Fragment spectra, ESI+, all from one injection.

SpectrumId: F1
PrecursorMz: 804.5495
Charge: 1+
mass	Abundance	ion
184.0717	100	C5H15NO4P+
146.9788	13
621.4877	12
185.0739	4
622.4869	4
745.4760	4
804.5596	3
622.4409	3
746.4694	2
421.2354	2
Interpretation: Lipid PC 38:7 (C46H78NO8P, [M+H]+); chains and positions are not fixed. Confidence 0.94. Observed at 5.9 min.

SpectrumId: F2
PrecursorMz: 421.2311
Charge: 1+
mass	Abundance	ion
321.1412	100	C12H27NaO6P+
421.2325	97	C18H39NaO7P+ precursor
146.9794	72
221.0542	58
203.0415	22	C6H13NaO4P+
322.1388	12
222.0565	6
141.0943	3
419.2599	3
241.1791	3
184.0660	3
331.2117	3
147.9894	2
164.9922	2
323.1457	2
247.0638	2
Interpretation: C18H39NaO7P+; most likely C18H39O7P as [M+Na]+. No structure assigned. Likely class: Organic phosphoric acids and derivatives. Confidence 0.98. Observed at 6.0 min.
Possible structures for C18H39O7P [M+Na]+ (probability): Tri(butoxyethyl)phosphate, CCCCOCCOP(=O)(OCCOCCCC)OCCOCCCC, p=0.17; something else, p=0.83

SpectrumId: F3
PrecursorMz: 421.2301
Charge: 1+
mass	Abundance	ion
421.2296	100	C18H39NaO7P+ precursor
321.1418	89	C12H27NaO6P+
146.9808	62
221.0520	61	C6H15NaO5P+
203.0424	18	C6H13NaO4P+
322.1461	15
222.0595	6
141.0833	6
164.9913	5	C2H7NaO5P+
184.0718	4
204.0445	4
321.0556	3
367.1942	3
323.1562	3
163.0125	3
228.9933	2
359.1707	2
120.9592	2
147.9846	2
142.0878	2
343.1953	2
Interpretation: Ion formula C18H39NaO7P+; adduct and structure open. Likely class: Organic phosphoric acids and derivatives. Confidence 1.00. Observed at 6.0 min.

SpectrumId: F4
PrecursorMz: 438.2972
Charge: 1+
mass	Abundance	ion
266.2827	100	C18H36N+
284.2964	26
267.2896	20
155.0082	13	C3H8O5P+
266.2197	12
364.2579	9	C18H39NO4P+ (loss of C3H6O2)
174.0905	8	C11H12NO+
285.2965	6
364.2247	6
144.0901	6
283.2717	5
205.0376	5
Interpretation: C21H45NO6P+; most likely C21H44NO6P as [M+H]+. No structure assigned. Likely class: Glycerophospholipids. Confidence 0.95. Observed at 6.0 min.

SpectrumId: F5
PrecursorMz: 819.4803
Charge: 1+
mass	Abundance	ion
421.2305	100
422.2327	19
184.0725	13	C9H12O4+•
321.1375	12
146.9798	5
423.2316	4
221.0543	3
322.1501	3
185.0731	2
Interpretation: Ion formula C36H78NaO14P2+; adduct and structure open. Likely class: Organic phosphoric acids and derivatives. Confidence 0.97. Observed at 6.2 min.
Possible structures for C18H39O7P [2M+Na]+ (probability): Tri(butoxyethyl)phosphate, CCCCOCCOP(=O)(OCCOCCCC)OCCOCCCC, p=0.30; something else, p=0.70

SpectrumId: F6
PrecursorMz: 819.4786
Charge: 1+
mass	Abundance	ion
421.2299	100
422.2345	19
321.1427	13
184.0719	13	C9H12O4+•
221.0549	6
421.1508	6
146.9798	4
185.0804	3
423.2391	2
322.1314	2
Interpretation: Ion formula C36H78NaO14P2+; adduct and structure open. Likely class: Organic phosphoric acids and derivatives. Confidence 0.97. Observed at 6.2 min.
Possible structures for C18H39O7P [2M+Na]+ (probability): Tri(butoxyethyl)phosphate, CCCCOCCOP(=O)(OCCOCCCC)OCCOCCCC, p=0.30; something else, p=0.70

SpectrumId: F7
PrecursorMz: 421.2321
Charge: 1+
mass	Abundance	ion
421.2314	100	C18H39NaO7P+ precursor
321.1429	74	C12H27NaO6P+
146.9796	62
221.0519	62	C6H15NaO5P+
203.0451	22
322.1444	13
419.2764	12
367.1912	6
141.0887	5	C8H13O2+
120.9632	5
321.0679	5
247.0644	4
222.0599	4
163.0189	4
323.1479	3
125.0003	3
419.1656	3
377.2072	2
419.2193	2
277.1208	2
180.9930	2
343.1839	2
202.0343	2
216.9802	2
293.1407	2
339.2041	2
241.1685	2
104.1082	2
355.1937	2
Interpretation: C18H39NaO7P+; most likely C18H39O7P as [M+Na]+. No structure assigned. Likely class: Organic phosphoric acids and derivatives. Confidence 0.96. Observed at 6.5 min.
Possible structures for C18H39O7P [M+Na]+ (probability): Tri(butoxyethyl)phosphate, CCCCOCCOP(=O)(OCCOCCCC)OCCOCCCC, p=0.17; something else, p=0.83

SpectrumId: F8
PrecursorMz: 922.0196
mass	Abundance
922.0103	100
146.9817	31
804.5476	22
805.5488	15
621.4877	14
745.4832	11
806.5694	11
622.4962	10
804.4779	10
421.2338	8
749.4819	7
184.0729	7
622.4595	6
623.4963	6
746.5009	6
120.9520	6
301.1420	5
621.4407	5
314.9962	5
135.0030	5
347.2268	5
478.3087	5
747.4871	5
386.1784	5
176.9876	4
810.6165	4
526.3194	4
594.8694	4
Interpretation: Not annotated. Observed at 6.7 min.

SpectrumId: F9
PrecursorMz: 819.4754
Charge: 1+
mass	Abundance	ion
421.2310	100
184.0713	26	C9H12O4+•
422.2357	22
321.1398	17
146.9817	6
185.0728	3
221.0538	3
423.2265	3
322.1449	2
621.4864	2
Interpretation: Ion formula C36H78NaO14P2+; adduct and structure open. Likely class: Organic phosphoric acids and derivatives. Confidence 0.97. Observed at 6.7 min.

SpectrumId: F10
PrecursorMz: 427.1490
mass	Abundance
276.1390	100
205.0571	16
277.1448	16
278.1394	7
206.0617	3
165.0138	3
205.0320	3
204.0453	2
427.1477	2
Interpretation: Not annotated. Observed at 6.9 min.

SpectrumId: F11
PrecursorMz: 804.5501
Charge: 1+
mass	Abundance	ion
184.0717	100	C5H15NO4P+
621.4820	18
146.9802	12
745.4769	9	C43H70O8P+ (loss of C3H9N)
804.5506	8	C46H79NO8P+ precursor
622.4857	7
185.0751	4
746.4820	4
599.5017	3
623.4941	2
Interpretation: Lipid PC 38:7 (C46H78NO8P, [M+H]+); chains and positions are not fixed. Confidence 0.94. Observed at 7.0 min.

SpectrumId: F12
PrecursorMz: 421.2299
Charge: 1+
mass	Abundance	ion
421.2301	100	C18H39NaO7P+ precursor
321.1406	78	C12H27NaO6P+
221.0549	57
146.9801	49
203.0419	18	C6H13NaO4P+
322.1460	10
141.0853	5
222.0573	5
163.0131	5
184.0731	3
148.9899	3
367.1968	3
361.1961	2
355.1889	2
124.9960	2
321.0564	2
335.1431	2
367.1619	2
120.9633	2
181.0206	2
331.2111	2
343.2002	2
344.1895	2
164.9867	2
241.1805	2
247.0632	2
Interpretation: C18H39NaO7P+; most likely C18H39O7P as [M+Na]+. No structure assigned. Likely class: Organic phosphoric acids and derivatives. Confidence 0.96. Observed at 7.1 min.
Possible structures for C18H39O7P [M+Na]+ (probability): Tri(butoxyethyl)phosphate, CCCCOCCOP(=O)(OCCOCCCC)OCCOCCCC, p=0.17; something else, p=0.83

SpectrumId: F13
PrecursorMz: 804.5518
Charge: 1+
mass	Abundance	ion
184.0716	100	C5H15NO4P+
621.4819	16
146.9794	13
745.4742	8	C43H70O8P+ (loss of C3H9N)
804.5491	7	C46H79NO8P+ precursor
622.4861	7
185.0747	4
746.4792	4
599.4993	3
Interpretation: Lipid PC 38:7 (C46H78NO8P, [M+H]+); chains and positions are not fixed. Confidence 0.94. Observed at 7.1 min.

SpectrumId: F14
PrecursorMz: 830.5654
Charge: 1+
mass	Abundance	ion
184.0719	100
146.9794	76
647.4999	60
771.4918	32	C43H73NaO8P+ (loss of C3H9N)
830.5679	28	C46H82NNaO8P+ precursor
648.5048	27
645.4819	21
625.5143	14
772.4985	14	C43H74NaO8P+•
646.4903	9
649.5013	9
770.4835	8
769.4847	7
828.5479	7
626.5258	6
771.3760	5
164.9901	4	C2H7NaO5P+
773.5099	4
623.5054	4	C36H73NaO4P+
339.2885	4	C21H39O3+
185.0766	4
515.2554	3
773.4611	2
119.0848	2
131.0833	2
135.1151	2
647.3638	2
645.3408	2
Interpretation: Ion formula C46H82NNaO8P+; adduct and structure open. Likely class: Glycerophospholipids. Confidence 0.94. Observed at 7.3 min.

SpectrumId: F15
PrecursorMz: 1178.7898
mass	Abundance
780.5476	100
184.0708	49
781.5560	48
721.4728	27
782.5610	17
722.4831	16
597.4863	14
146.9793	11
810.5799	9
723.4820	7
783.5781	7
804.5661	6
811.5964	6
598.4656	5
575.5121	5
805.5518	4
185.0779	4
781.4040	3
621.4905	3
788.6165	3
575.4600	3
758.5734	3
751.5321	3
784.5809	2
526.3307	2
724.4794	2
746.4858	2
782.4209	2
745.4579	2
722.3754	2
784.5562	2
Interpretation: No confident match or formula. Observed at 7.5 min.

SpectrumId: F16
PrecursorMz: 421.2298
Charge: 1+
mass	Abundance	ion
421.2296	100	C18H39NaO7P+ precursor
321.1408	97	C12H27NaO6P+
146.9790	66
221.0520	57	C6H15NaO5P+
322.1449	14
203.0440	12
163.0184	4
164.9867	4
141.0870	4	C6H14NaO2+
222.0566	4
184.0751	2
377.2016	2
Interpretation: C18H39NaO7P+; most likely C18H39O7P as [M+Na]+. No structure assigned. Likely class: Organic phosphoric acids and derivatives. Confidence 0.98. Observed at 7.6 min.
Possible structures for C18H39O7P [M+Na]+ (probability): Tri(butoxyethyl)phosphate, CCCCOCCOP(=O)(OCCOCCCC)OCCOCCCC, p=0.17; something else, p=0.83

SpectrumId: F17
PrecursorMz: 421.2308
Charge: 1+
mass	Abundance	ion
421.2312	100	C18H39NaO7P+ precursor
321.1395	91	C12H27NaO6P+
146.9807	73
221.0531	67	C6H15NaO5P+
203.0421	15	C6H13NaO4P+
322.1410	13
184.0737	5
222.0548	4
163.0166	3
120.9635	3
141.0841	3
255.0787	2
355.2011	2
241.1783	2
181.0297	2
247.0734	2
223.0581	2
335.1633	2
377.2060	2
321.0542	2
164.9941	2
Interpretation: Ion formula C18H39NaO7P+; adduct and structure open. Likely class: Organic phosphoric acids and derivatives. Confidence 1.00. Observed at 7.6 min.

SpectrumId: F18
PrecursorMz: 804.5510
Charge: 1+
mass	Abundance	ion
184.0714	100	C5H15NO4P+
621.4846	21
146.9799	19
745.4761	9	C43H70O8P+ (loss of C3H9N)
622.4878	9
804.5530	9	C46H79NO8P+ precursor
623.4979	5
746.4844	5
599.5043	4
747.4906	3
185.0720	3
Interpretation: Lipid PC 38:7 (C46H78NO8P, [M+H]+); chains and positions are not fixed. Confidence 0.94. Observed at 7.7 min.

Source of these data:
Source given for the study: animalia
Mass spectrometer: maXis
Preparation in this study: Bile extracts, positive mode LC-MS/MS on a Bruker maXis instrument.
Material: bile
Method: positive mode LC-MS/MS, maXis
Project: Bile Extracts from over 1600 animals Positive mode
Keywords: Bile Acids, Animals, Bile Salts
Repository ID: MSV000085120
